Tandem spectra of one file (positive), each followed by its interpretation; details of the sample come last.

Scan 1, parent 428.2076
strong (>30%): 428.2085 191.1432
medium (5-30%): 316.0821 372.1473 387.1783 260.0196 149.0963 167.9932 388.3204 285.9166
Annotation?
No confident match or formula. RT 12.1 min.

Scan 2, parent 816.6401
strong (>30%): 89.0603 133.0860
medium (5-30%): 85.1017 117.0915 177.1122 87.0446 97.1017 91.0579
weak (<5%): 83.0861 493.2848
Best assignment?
Likely formula C42H86O13 ([M+NH4]+, ion C42H90NO13+). RT 12.4 min.
Structure candidates for C42H86O13 [M+NH4]+, most likely first: CCCCCCCCCCCCCCCCCCOCCOCCOCCOCCOCCOCCOCCOCCOCCOCCOCCOCCO (30%); something else (70%)
Peaks: 177.1122 C8H17O4+; 133.0860 C6H13O3+; 117.0915 C6H13O2+; 97.1017 C7H13+; 89.0603 C4H9O2+; 87.0446 C4H7O2+; 85.1017 C6H13+

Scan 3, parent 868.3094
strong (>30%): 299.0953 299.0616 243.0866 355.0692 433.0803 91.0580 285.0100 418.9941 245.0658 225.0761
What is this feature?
No confident match or formula. RT 12.1 min.

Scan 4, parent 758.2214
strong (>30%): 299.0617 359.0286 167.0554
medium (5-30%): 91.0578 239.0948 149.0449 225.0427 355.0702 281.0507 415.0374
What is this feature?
Not annotated. RT 11.9 min.

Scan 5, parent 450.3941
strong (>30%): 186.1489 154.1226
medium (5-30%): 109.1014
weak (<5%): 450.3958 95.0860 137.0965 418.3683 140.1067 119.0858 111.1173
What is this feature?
Likely formula C28H51NO3 ([M+H]+, ion C28H52NO3+). RT 11.9 min.
Structure candidates for C28H51NO3 [M+H]+, most likely first: CCCCCCCCC=CCCCCCCCC(=O)NCC1(CC(=O)OC)CCCCC1 (in silico) (15%); something else (85%)
Peaks: 450.3958 C28H52NO3+ (precursor); 186.1489 C10H20NO2+; 154.1226 C9H16NO+; 109.1014 C8H13+

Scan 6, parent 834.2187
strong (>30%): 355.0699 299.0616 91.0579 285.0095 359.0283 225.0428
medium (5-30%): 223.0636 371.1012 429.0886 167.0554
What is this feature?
Unknown. RT 12.3 min.

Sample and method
Source given for the study: environmental samples
MS platform: Q Exactive
Preparation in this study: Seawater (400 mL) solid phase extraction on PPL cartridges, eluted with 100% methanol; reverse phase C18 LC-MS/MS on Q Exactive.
This injection: extract: solid phase extraction (PPL), methanol elution; depth (m): 10; material: seawater dissolved organic matter; setting: reef; method: C18 reverse phase, Q Exactive
Project: DOM samples from Aruba 2019
